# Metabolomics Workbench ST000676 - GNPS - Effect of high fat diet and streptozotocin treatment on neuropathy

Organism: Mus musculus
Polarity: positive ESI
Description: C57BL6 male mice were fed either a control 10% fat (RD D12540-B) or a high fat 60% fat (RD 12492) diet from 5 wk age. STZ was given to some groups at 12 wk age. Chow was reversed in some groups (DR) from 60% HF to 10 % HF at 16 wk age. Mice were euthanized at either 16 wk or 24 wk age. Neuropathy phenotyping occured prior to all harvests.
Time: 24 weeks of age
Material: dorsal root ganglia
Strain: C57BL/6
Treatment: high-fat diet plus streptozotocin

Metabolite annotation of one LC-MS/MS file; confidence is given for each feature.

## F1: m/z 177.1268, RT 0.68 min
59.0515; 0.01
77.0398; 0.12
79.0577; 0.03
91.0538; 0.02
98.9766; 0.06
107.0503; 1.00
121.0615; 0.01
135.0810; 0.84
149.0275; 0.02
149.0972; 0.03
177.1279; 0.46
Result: Composition C12H17O+; not identified further. (p = 1.00).
Peak formulas, by exact mass: 107.0503 C7H7O+ (loss of C5H10); 135.0810 C9H11O+ (loss of C3H6); 177.1279 precursor
Ranked candidates for C12H16O [M+H]+: 0.09 1-but-3-enyl-4-ethoxybenzene, C=CCCc1ccc(OCC)cc1; 0.03 6-propan-2-yl-3,4-dihydro-2H-chromene, CC(C)c1ccc2c(c1)CCCO2; 0.88 none of these

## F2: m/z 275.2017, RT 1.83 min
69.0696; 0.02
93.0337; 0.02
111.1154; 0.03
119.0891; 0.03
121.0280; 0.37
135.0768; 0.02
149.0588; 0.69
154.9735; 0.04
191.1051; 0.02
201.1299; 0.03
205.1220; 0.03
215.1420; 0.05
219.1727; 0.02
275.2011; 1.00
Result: Composition C18H27O2+; not identified further. (p = 0.99).
Peak formulas, by exact mass: 121.0280 C7H5O2+; 149.0588 C9H9O2+; 205.1220 C13H17O2+ (loss of C5H10); 215.1420 C15H19O+ (loss of C3H8O); 275.2011 precursor

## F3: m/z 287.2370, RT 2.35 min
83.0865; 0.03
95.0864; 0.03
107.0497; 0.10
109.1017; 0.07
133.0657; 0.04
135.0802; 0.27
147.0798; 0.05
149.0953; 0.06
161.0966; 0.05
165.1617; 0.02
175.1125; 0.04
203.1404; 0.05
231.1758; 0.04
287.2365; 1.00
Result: Likely formula C20H30O ([M+H]+, ion C20H31O+). (p = 0.86).
Peak formulas, by exact mass: 83.0865 C6H11+; 95.0864 C7H11+; 107.0497 C7H7O+; 109.1017 C8H13+; 133.0657 C9H9O+; 135.0802 C9H11O+; 147.0798 C10H11O+; 149.0953 C10H13O+; 161.0966 C11H13O+; 175.1125 C12H15O+; 231.1758 C16H23O+ (loss of C4H8); 287.2365 precursor

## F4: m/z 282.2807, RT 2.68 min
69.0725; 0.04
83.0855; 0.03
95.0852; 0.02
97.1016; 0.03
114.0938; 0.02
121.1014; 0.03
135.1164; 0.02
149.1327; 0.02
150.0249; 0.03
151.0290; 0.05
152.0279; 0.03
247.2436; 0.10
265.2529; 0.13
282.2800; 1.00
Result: Composition C18H36NO+; not identified further. (p = 1.00).
Peak formulas, by exact mass: 83.0855 C6H11+; 95.0852 C7H11+; 97.1016 C7H13+; 121.1014 C9H13+; 135.1164 C10H15+; 149.1327 C11H17+; 247.2436 C18H31+ (loss of H2O + NH3); 265.2529 C18H33O+ (loss of NH3); 282.2800 precursor

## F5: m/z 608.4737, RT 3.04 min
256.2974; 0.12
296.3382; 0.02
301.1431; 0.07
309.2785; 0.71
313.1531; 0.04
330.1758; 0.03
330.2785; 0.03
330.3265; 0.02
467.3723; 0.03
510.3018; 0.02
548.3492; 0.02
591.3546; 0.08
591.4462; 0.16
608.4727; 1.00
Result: Likely formula C32H62O9 ([M+NH4]+, ion C32H66NO9+). Class: Fatty Acyls. (p = 0.93).
Peak formulas, by exact mass: 309.2785 C20H37O2+; 330.1758 C12H28NO9+; 591.4462 C32H63O9+ (loss of NH3); 608.4727 precursor
Ranked candidates for C32H62O9 [M+NH4]+: 0.16 CCCCCCCCC=CCCCCCCCC(=O)OCCOCCOCCOCCOCCOCCOCCO (in silico); 0.84 none of these

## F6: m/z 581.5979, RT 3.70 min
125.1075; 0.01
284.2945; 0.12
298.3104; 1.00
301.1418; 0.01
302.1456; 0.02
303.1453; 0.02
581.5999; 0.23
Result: Formula only (level 4): C37H76N2O2, [M+H]+.
Peak formulas, by exact mass: 284.2945 C18H38NO+; 298.3104 C19H40NO+; 581.5999 precursor

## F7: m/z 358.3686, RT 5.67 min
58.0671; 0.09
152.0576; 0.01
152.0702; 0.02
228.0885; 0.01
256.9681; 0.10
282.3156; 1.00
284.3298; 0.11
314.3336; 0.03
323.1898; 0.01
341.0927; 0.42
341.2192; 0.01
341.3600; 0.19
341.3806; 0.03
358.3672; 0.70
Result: Composition C22H48NO2+; not identified further. Class: Organonitrogen compounds. (p = 0.98).
Peak formulas, by exact mass: 282.3156 C19H40N+ (loss of C3H8O2); 284.3298 C19H42N+ (loss of C3H6O2); 358.3672 precursor

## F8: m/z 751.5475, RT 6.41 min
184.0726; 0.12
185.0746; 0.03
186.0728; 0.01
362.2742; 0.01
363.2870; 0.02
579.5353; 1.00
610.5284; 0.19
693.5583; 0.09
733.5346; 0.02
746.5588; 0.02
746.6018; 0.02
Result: Composition C40H80O10P+; not identified further. (p = 1.00).
Peak formulas, by exact mass: 184.0726 C9H12O4+•; 579.5353 C37H71O4+

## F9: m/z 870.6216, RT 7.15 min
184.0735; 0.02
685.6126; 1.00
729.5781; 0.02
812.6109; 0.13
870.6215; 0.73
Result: Composition C48H89NO10P+; not identified further. (p = 1.00).
Peak formulas, by exact mass: 685.6126 C45H81O4+; 870.6215 precursor

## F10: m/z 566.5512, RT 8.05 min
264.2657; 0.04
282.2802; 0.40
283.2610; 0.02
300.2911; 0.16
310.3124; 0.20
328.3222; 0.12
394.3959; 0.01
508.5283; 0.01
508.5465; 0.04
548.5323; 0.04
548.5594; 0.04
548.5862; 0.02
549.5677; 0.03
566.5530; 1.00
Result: Likely formula C36H71NO3 ([M+H]+, ion C36H72NO3+). (p = 0.96).
Peak formulas, by exact mass: 282.2802 C18H36NO+; 300.2911 C18H38NO2+; 310.3124 C20H40NO+; 328.3222 C20H42NO2+; 508.5465 C34H70NO+ (loss of C2H2O2); 566.5530 precursor
Ranked candidates for C36H71NO3 [M+H]+: 0.06 N-hexadecanoyl-N-(2-hydroxyethyl)octadecanamide, CCCCCCCCCCCCCCCCCC(=O)N(CCO)C(=O)CCCCCCCCCCCCCCC; 0.03 CCCCCCCCCCCCCCCCCC(=O)NCCOC(=O)CCCCCCCCCCCCCCC (in silico); 0.03 CCCCCCCCCCCCCCCCCC(=O)OCCNC(=O)CCCCCCCCCCCCCCC (in silico); 0.88 none of these

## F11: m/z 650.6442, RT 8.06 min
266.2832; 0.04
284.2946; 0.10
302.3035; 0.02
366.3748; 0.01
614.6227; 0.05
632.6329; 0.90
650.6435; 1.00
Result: Composition C42H84NO3+; not identified further. Class: Sphingolipids. (p = 1.00).
Peak formulas, by exact mass: 266.2832 C18H36N+; 284.2946 C18H38NO+; 614.6227 C42H80NO+ (loss of 2 H2O); 632.6329 C42H82NO2+ (loss of H2O); 650.6435 precursor

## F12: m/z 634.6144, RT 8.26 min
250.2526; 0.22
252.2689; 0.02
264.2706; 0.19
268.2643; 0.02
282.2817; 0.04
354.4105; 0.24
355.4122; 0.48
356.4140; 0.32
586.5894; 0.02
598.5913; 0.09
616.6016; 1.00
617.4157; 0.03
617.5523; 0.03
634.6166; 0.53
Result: Likely formula C41H79NO3 ([M+H]+, ion C41H80NO3+). (p = 0.98).
Peak formulas, by exact mass: 250.2526 C17H32N+; 264.2706 C18H34N+; 354.4105 C24H52N+; 598.5913 C41H76NO+ (loss of 2 H2O); 616.6016 C41H78NO2+ (loss of H2O); 634.6166 precursor

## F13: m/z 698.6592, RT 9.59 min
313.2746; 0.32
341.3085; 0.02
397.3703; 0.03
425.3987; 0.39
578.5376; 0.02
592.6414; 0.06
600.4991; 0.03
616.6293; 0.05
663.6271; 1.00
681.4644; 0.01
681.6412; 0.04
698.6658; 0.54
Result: Best ion formula, uncertain: C43H88NO5+.
Peak formulas, by exact mass: 313.2746 C19H37O3+; 425.3987 C27H53O3+; 592.6414 C40H82NO+; 663.6271 C43H83O4+ (loss of H2O + NH3); 681.6412 C43H85O5+ (loss of NH3); 698.6658 precursor

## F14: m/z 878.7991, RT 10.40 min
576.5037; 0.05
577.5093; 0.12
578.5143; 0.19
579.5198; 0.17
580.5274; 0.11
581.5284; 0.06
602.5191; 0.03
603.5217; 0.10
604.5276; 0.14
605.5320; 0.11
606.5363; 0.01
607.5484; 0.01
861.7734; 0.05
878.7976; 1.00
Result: Formula only (level 4): ion C58H104NO4+; adduct uncertain.
Peak formulas, by exact mass: 577.5093 C36H67NO4+•; 578.5143 C36H68NO4+; 580.5274 C36H70NO4+; 581.5284 C40H69O2+; 603.5217 C38H69NO4+•; 604.5276 C38H70NO4+; 605.5320 C42H69O2+; 607.5484 C42H71O2+; 861.7734 C58H101O4+ (loss of NH3); 878.7976 precursor

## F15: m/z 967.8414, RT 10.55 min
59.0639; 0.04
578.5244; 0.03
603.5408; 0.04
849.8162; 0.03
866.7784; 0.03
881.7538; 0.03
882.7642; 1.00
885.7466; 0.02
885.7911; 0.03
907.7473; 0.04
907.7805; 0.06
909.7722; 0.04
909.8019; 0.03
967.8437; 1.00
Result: Composition C61H111N2O6+; not identified further. This ion alone may not settle the call. (p = 0.95).
Peak formulas, by exact mass: 882.7642 C57H102O6+•; 907.7805 C59H103O6+ (loss of C2H8N2); 909.7722 C57H101N2O6+ (loss of C4H10); 967.8437 precursor

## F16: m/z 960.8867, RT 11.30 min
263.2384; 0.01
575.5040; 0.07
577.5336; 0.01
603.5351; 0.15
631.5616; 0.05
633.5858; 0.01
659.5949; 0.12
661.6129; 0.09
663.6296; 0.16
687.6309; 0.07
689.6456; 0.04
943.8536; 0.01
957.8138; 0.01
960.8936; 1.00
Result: Best ion formula, uncertain: C61H118NO6+.
Peak formulas, by exact mass: 263.2384 C18H31O+; 575.5040 C37H67O4+; 603.5351 C39H71O4+; 659.5949 C43H79O4+; 661.6129 C43H81O4+; 663.6296 C43H83O4+; 687.6309 C45H83O4+; 689.6456 C45H85O4+; 960.8936 precursor

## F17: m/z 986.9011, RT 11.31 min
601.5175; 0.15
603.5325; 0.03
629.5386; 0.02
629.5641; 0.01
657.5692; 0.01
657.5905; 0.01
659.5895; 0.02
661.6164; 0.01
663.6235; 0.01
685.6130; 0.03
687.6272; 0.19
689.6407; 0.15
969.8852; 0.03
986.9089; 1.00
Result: Best ion formula, uncertain: C63H120NO6+.
Peak formulas, by exact mass: 601.5175 C39H69O4+; 603.5325 C39H71O4+; 629.5386 C40H71NO4+•; 659.5895 C42H77NO4+•; 661.6164 C43H81O4+; 685.6130 C45H81O4+; 687.6272 C45H83O4+; 689.6407 C45H85O4+; 969.8852 C63H117O6+ (loss of NH3); 986.9089 precursor

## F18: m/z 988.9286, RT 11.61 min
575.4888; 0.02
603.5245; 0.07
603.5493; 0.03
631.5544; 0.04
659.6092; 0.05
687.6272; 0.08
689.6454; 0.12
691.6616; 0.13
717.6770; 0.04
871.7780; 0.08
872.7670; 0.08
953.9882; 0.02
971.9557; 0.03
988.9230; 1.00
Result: Composition C63H122NO6+; not identified further. (p = 0.99).
Peak formulas, by exact mass: 575.4888 C36H65NO4+•; 603.5245 C38H69NO4+•; 631.5544 C40H73NO4+•; 687.6272 C45H83O4+; 689.6454 C45H85O4+; 691.6616 C45H87O4+; 717.6770 C47H89O4+; 988.9230 precursor
